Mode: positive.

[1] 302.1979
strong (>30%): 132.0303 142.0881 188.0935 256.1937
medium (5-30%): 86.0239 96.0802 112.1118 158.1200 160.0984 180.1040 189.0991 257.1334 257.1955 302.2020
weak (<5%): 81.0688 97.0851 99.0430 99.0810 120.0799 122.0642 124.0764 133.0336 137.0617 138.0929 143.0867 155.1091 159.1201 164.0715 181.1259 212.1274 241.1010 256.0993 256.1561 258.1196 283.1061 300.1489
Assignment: Ion C15H28NO5+, likely [M+H]+ of C15H27NO5; structure open. Likely class: Carboxylic acids and derivatives. Estimated probability 0.97. Retention time: 3.1 min.
Peak assignments: 256.1937 C14H26NO3+ loss of CH2O2 | 188.0935 C8H14NO4+ | 160.0984 C7H14NO3+ | 142.0881 C7H12NO2+ | 137.0617 C8H9O2+ | 132.0303 C4H6NO4+ | 112.1118 C7H14N+ | 99.0810 C6H11O+ | 86.0239 C3H4NO2+

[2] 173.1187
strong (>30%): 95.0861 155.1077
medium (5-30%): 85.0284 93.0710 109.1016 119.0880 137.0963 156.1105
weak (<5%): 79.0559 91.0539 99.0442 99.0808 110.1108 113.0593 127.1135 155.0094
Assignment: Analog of gamma-Decalactone (CCCCCCC1CCC(=O)O1); mass difference +1.9793, +O -CH2. Formula C9H16O3, [M+H]+. The formula is firmer than the structure. Retention time: 3.4 min.
Peak assignments: 155.1077 C9H15O2+ loss of H2O | 137.0963 C9H13O+ loss of 2 H2O | 113.0593 C6H9O2+ loss of C3H8O | 109.1016 C8H13+ loss of CH2O2 + H2O | 99.0442 C5H7O2+ loss of C4H10O | 95.0861 C7H11+ loss of C2H6O3 | 93.0710 C7H9+ loss of C2H8O3 | 91.0539 C7H7+ loss of C2H10O3 | 85.0284 C4H5O2+ loss of C5H12O

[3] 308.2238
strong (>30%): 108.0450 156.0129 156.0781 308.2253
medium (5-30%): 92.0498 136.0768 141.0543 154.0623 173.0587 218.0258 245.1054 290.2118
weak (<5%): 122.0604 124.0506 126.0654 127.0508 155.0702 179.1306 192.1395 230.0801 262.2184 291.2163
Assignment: Ion C18H30NO3+, likely [M+H]+ of C18H29NO3; structure open. Estimated probability 0.94. Retention time: 3.2 min.
Peak assignments: 308.2253 C18H30NO3+ precursor | 290.2118 C18H28NO2+ loss of H2O | 136.0768 C8H10NO+ | 122.0604 C7H8NO+ | 108.0450 C6H6NO+ | 92.0498 C6H6N+

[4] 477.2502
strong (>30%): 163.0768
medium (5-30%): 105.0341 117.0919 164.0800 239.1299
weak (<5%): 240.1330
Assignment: Ion formula C26H37O8+; adduct and structure open. Likely class: Benzene and substituted derivatives. Estimated probability 0.99. Retention time: 3.6 min.
Peak assignments: 239.1299 C13H19O4+ | 163.0768 C10H11O2+ | 117.0919 C6H13O2+ | 105.0341 C7H5O+
Candidates for C13H18O4 [2M+H]+, with the chance of each: 30% 1-(2-hydroxypropoxy)propan-2-yl benzoate, CC(O)COCC(C)OC(=O)c1ccccc1 | 12% 3-(3-hydroxypropoxy)propyl benzoate, O=C(OCCCOCCCO)c1ccccc1 | 8% 1-(1-hydroxypropan-2-yloxy)propan-2-yl benzoate, CC(CO)OCC(C)OC(=O)c1ccccc1 | 7% 2-(2-hydroxypropoxy)propyl benzoate, CC(O)COC(C)COC(=O)c1ccccc1 | 43% not listed

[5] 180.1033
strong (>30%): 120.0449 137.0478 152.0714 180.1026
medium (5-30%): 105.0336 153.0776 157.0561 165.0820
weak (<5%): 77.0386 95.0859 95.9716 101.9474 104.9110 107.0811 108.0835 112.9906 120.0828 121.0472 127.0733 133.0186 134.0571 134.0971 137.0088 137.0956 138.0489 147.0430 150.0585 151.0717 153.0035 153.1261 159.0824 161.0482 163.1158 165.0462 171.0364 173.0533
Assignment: Ion C10H14NO2+, likely [M+H]+ of C10H13NO2; structure open. Estimated probability 0.95. Retention time: 3.7 min.
Peak assignments: 180.1026 C10H14NO2+ precursor | 152.0714 C8H10NO2+ loss of C2H4 | 137.0478 C7H7NO2+• | 134.0971 C9H12N+ loss of CH2O2 | 120.0449 C7H6NO+ loss of C3H8O | 105.0336 C7H5O+ loss of C3H9NO | 95.0859 C7H11+ loss of C3H3NO2 | 77.0386 C6H5+

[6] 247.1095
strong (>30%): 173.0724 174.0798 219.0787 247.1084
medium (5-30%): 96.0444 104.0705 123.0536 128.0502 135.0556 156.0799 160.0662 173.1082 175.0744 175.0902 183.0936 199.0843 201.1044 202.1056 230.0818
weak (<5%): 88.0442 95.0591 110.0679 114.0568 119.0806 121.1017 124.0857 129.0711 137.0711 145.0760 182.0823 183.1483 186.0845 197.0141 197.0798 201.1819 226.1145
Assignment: Ion C13H15N2O3+, likely [M+H]+ of C13H14N2O3; structure open. Estimated probability 0.92. Retention time: 3.2 min.
Peak assignments: 247.1084 C13H15N2O3+ precursor | 230.0818 C13H12NO3+ loss of NH3 | 219.0787 C11H11N2O3+ loss of C2H4 | 201.1044 C12H13N2O+ loss of CH2O2 | 183.0936 C12H11N2+ loss of CH2O2 + H2O | 182.0823 C9H12NO3+ loss of C4H3N | 174.0798 C10H10N2O+• | 173.1082 C11H13N2+ loss of C2H2O3 | 173.0724 C10H9N2O+ loss of C3H6O2 | 145.0760 C9H9N2+ | 137.0711 C7H9N2O+ | 135.0556 C7H7N2O+ | 129.0711 C10H9+ | 128.0502 C9H6N+ | 121.1017 C9H13+ | 114.0568 C5H8NO2+ | 104.0705 C4H10NO2+ | 96.0444 C5H6NO+

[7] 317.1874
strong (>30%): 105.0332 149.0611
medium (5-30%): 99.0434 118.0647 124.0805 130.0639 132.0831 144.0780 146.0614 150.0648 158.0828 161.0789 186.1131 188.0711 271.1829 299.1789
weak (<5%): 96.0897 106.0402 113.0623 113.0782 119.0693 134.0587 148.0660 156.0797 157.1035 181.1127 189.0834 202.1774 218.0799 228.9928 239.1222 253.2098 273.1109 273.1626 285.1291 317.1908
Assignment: Ion C18H25N2O3+, likely [M+H]+ of C18H24N2O3; structure open. Estimated probability 0.87. Retention time: 3.2 min.
Peak assignments: 317.1908 C18H25N2O3+ precursor | 299.1789 C18H23N2O2+ loss of H2O | 271.1829 C17H23N2O+ loss of CH2O2 | 188.0711 C11H10NO2+ | 186.1131 C9H16NO3+ | 158.0828 C7H12NO3+ | 149.0611 C9H9O2+ | 146.0614 C9H8NO+ | 105.0332 C7H5O+

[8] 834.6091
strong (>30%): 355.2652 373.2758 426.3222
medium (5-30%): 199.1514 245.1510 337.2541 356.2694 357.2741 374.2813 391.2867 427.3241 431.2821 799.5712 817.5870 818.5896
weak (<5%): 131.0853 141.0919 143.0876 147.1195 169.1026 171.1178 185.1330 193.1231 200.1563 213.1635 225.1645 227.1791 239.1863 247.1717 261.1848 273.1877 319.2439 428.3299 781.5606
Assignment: Ion formula C48H84NO10+; adduct and structure open. Likely class: Steroids and steroid derivatives. Estimated probability 0.97. Retention time: 3.9 min.
Peak assignments: 817.5870 C48H81O10+ loss of NH3 | 431.2821 C26H39O5+ | 426.3222 C24H44NO5+ | 391.2867 C24H39O4+ | 373.2758 C24H37O3+ | 355.2652 C24H35O2+ | 337.2541 C24H33O+

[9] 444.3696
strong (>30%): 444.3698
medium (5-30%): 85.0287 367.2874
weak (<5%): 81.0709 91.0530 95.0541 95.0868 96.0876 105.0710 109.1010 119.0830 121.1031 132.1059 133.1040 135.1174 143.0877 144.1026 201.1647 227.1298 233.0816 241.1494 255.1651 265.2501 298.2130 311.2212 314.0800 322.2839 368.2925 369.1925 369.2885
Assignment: Fragments are those of a acylcarnitine. Mass fits CAR 18:0;O, C25H49NO5, as [M+H]+. Only the carbons, unsaturation and extra oxygens of the chain are known. Retention time: 4.5 min.
Peak assignments: 444.3698 C25H50NO5+ precursor | 367.2874 C22H39O4+ loss of C3H11NO | 144.1026 C7H14NO2+ | 85.0287 C4H5O2+

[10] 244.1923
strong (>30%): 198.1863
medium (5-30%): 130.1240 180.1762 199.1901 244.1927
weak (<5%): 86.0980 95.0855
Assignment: Ion C13H26NO3+, likely [M+H]+ of C13H25NO3; structure open. Likely class: Carboxylic acids and derivatives. Estimated probability 0.97. Retention time: 3.0 min.
Peak assignments: 244.1927 C13H26NO3+ precursor | 198.1863 C12H24NO+ loss of CH2O2 | 180.1762 C12H22N+ loss of CH2O2 + H2O | 130.1240 C7H16NO+ | 95.0855 C7H11+ | 86.0980 C5H12N+

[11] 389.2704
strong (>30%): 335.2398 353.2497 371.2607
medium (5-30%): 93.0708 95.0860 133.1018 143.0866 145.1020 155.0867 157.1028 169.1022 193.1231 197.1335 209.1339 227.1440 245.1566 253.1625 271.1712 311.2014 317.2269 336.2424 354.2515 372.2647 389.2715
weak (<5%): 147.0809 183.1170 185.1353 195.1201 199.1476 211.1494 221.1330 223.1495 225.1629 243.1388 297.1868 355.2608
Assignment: Ion formula C24H37O4+; adduct and structure open. Likely class: Steroids and steroid derivatives. Estimated probability 1.00. Retention time: 3.6 min.
Peak assignments: 389.2715 C24H37O4+ precursor | 371.2607 C24H35O3+ loss of H2O | 353.2497 C24H33O2+ loss of 2 H2O | 335.2398 C24H31O+ loss of 3 H2O | 317.2269 C24H29+ loss of H8O4 | 311.2014 C21H27O2+ loss of C3H10O2 | 271.1712 C18H23O2+ | 245.1566 C16H21O2+ | 243.1388 C16H19O2+ | 227.1440 C16H19O+ | 211.1494 C16H19+ | 209.1339 C16H17+ | 197.1335 C15H17+ | 193.1231 C12H17O2+ | 183.1170 C14H15+ | 169.1022 C13H13+ | 157.1028 C12H13+ | 155.0867 C12H11+ | 147.0809 C10H11O+ | 145.1020 C11H13+ | 143.0866 C11H11+ | 133.1018 C10H13+ | 95.0860 C7H11+ | 93.0708 C7H9+

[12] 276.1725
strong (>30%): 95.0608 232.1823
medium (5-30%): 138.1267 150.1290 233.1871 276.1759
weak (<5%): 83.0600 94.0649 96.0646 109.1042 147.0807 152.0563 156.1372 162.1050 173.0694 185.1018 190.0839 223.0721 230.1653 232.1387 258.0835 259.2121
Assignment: Ion formula C15H22N3O2+; adduct and structure open. Estimated probability 0.95. Retention time: 3.0 min.
Peak assignments: 232.1823 C14H22N3+ loss of CO2 | 150.1290 C10H16N+ | 95.0608 C5H7N2+
Candidates for C15H21N3O2 [M+H]+, with the chance of each: 12% CCCCCc1cccn1C(Cc1cnc[nH]1)C(=O)O (in silico) | 88% not listed

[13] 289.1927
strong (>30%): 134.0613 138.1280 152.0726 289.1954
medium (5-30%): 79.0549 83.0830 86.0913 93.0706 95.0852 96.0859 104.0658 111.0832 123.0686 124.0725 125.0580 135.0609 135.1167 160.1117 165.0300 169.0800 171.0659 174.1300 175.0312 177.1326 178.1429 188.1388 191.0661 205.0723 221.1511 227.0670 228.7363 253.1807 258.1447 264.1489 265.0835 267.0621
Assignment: Ion C17H25N2O2+, likely [M+H]+ of C17H24N2O2; structure open. Estimated probability 0.91. Retention time: 3.3 min.
Peak assignments: 289.1954 C17H25N2O2+ precursor | 174.1300 C12H16N+ | 152.0726 C8H10NO2+ | 138.1280 C9H16N+ | 135.1167 C10H15+ | 134.0613 C8H8NO+ | 95.0852 C7H11+ | 93.0706 C7H9+ | 79.0549 C6H7+
Candidates for C17H24N2O2 [M+H]+, with the chance of each: 39% C=CCC1CC=CC(C)N1Cc1c(CO)cnc(C)c1O | 61% not listed

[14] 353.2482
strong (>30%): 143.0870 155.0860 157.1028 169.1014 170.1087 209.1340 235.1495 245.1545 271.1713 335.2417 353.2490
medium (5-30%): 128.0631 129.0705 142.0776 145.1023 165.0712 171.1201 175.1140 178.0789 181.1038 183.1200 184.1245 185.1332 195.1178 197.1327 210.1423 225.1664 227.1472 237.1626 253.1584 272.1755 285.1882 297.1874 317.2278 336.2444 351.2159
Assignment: Ion formula C24H33O2+; adduct and structure open. Possibly formed in the source. Estimated probability 0.97. Retention time: 3.6 min.
Peak assignments: 353.2490 C24H33O2+ precursor | 317.2278 C24H29+ loss of 2 H2O | 297.1874 C20H25O2+ loss of C4H8 | 285.1882 C19H25O2+ loss of C5H8 | 271.1713 C18H23O2+ loss of C6H10 | 245.1545 C16H21O2+ | 235.1495 C18H19+ | 225.1664 C17H21+ | 210.1423 C16H18+• | 209.1340 C16H17+ | 197.1327 C15H17+ | 195.1178 C15H15+ | 185.1332 C14H17+ | 178.0789 C14H10+• | 175.1140 C12H15O+ | 169.1014 C13H13+ | 165.0712 C13H9+ | 157.1028 C12H13+ | 155.0860 C12H11+ | 145.1023 C11H13+ | 143.0870 C11H11+ | 142.0776 C11H10+• | 129.0705 C10H9+ | 128.0631 C10H8+•

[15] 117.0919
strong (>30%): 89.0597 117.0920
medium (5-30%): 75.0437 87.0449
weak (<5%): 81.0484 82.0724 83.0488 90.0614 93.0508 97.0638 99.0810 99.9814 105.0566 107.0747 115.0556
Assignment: Ion C6H13O2+, likely [M+H]+ of C6H12O2; structure open. Likely class: Fatty Acyls. Estimated probability 0.98. Retention time: 3.2 min.
Peak assignments: 117.0920 C6H13O2+ precursor | 99.0810 C6H11O+ loss of H2O | 89.0597 C4H9O2+ loss of C2H4 | 87.0449 C4H7O2+ loss of C2H6 | 83.0488 C5H7O+ loss of CH6O | 75.0437 C3H7O2+ loss of C3H6
Candidates for C6H12O2 [M+H]+, with the chance of each: 37% hexanoate, CCCCCC(=O)O | 7% 4-Methylvaleric acid, CC(C)CCC(=O)O | 4% 2-Methylvaleric Acid, CCCC(C)C(=O)O | 3% 2,2-dimethylbutyric acid, CCC(C)(C)C(=O)O | 3% 2-ethylbutyric acid, CCC(CC)C(=O)O | 46% not listed

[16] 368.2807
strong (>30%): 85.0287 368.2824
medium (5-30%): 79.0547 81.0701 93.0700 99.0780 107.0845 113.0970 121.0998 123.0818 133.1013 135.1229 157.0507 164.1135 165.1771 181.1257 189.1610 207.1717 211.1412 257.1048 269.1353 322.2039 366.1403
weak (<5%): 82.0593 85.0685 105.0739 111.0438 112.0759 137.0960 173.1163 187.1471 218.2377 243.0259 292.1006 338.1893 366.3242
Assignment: Ion formula C21H38NO4+; adduct and structure open. Likely class: Fatty Acyls. Estimated probability 0.99. Retention time: 4.1 min.
Peak assignments: 368.2824 C21H38NO4+ precursor | 157.0507 C7H9O4+ | 137.0960 C9H13O+ | 133.1013 C10H13+ | 123.0818 C8H11O+ | 113.0970 C7H13O+ | 112.0759 C6H10NO+ | 111.0438 C6H7O2+ | 93.0700 C7H9+ | 85.0287 C4H5O2+ | 81.0701 C6H9+ | 79.0547 C6H7+

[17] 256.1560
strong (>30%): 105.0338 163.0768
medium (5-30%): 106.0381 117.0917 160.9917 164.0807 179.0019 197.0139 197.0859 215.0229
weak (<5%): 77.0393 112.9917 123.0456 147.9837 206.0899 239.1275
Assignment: Ion C13H22NO4+, likely [M+NH4]+ of C13H18O4; structure open. Likely class: Benzene and substituted derivatives. Estimated probability 1.00. Retention time: 3.6 min.
Peak assignments: 163.0768 C10H11O2+ loss of C3H11NO2 | 117.0917 C6H13O2+ | 105.0338 C7H5O+
Candidates for C13H18O4 [M+NH4]+, with the chance of each: 28% 1-(2-hydroxypropoxy)propan-2-yl benzoate, CC(O)COCC(C)OC(=O)c1ccccc1 | 9% 1-(1-hydroxypropan-2-yloxy)propan-2-yl benzoate, CC(CO)OCC(C)OC(=O)c1ccccc1 | 7% 2-(2-hydroxypropoxy)propyl benzoate, CC(O)COC(C)COC(=O)c1ccccc1 | 3% 2-(1-hydroxypropan-2-yloxy)propyl benzoate, CC(CO)OC(C)COC(=O)c1ccccc1 | 53% not listed

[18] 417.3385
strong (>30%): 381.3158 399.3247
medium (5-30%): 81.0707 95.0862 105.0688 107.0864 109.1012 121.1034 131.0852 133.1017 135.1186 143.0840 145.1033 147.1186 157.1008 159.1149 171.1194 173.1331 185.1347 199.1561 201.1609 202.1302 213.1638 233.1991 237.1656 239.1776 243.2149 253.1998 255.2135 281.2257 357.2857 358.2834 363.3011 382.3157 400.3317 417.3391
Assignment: Ion formula C27H45O3+; adduct and structure open. Likely class: Steroids and steroid derivatives. Estimated probability 1.00. Retention time: 4.0 min.
Peak assignments: 417.3391 C27H45O3+ precursor | 381.3158 C27H41O+ loss of 2 H2O | 255.2135 C19H27+ | 213.1638 C16H21+ | 185.1347 C14H17+ | 173.1331 C13H17+ | 147.1186 C11H15+ | 135.1186 C10H15+ | 133.1017 C10H13+ | 109.1012 C8H13+ | 107.0864 C8H11+ | 95.0862 C7H11+ | 81.0707 C6H9+
Candidates, with the chance of each: 30% Secalciferol, C=C1CCC(O)CC1=CC=C1CCCC2(C)C1CCC2C(C)CCC(O)C(C)(C)O as [M+H]+ | 13% CC(CO)CCCC(C)C1CCC2C3C(O)C=C4CC(O)CCC4(C)C3CC(O)C12C as [M+H-H2O]+ | 12% Calcitriol, C=C1C(=CC=C2CCCC3(C)C2CCC3C(C)CCCC(C)(C)O)CC(O)CC1O as [M+H]+ | 45% not listed

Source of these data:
Source: Homo sapiens
Acquired on: maXis
Preparation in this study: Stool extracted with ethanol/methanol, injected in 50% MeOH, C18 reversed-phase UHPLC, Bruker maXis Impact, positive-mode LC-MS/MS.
Sample: recent antibiotic use: <1 week; extract: ethanol extraction; material: stool; clinical group: rotavirus vaccine non-responder
Data set: CMI - UVA Fecal Metabolomics 10.11.2018
MassIVE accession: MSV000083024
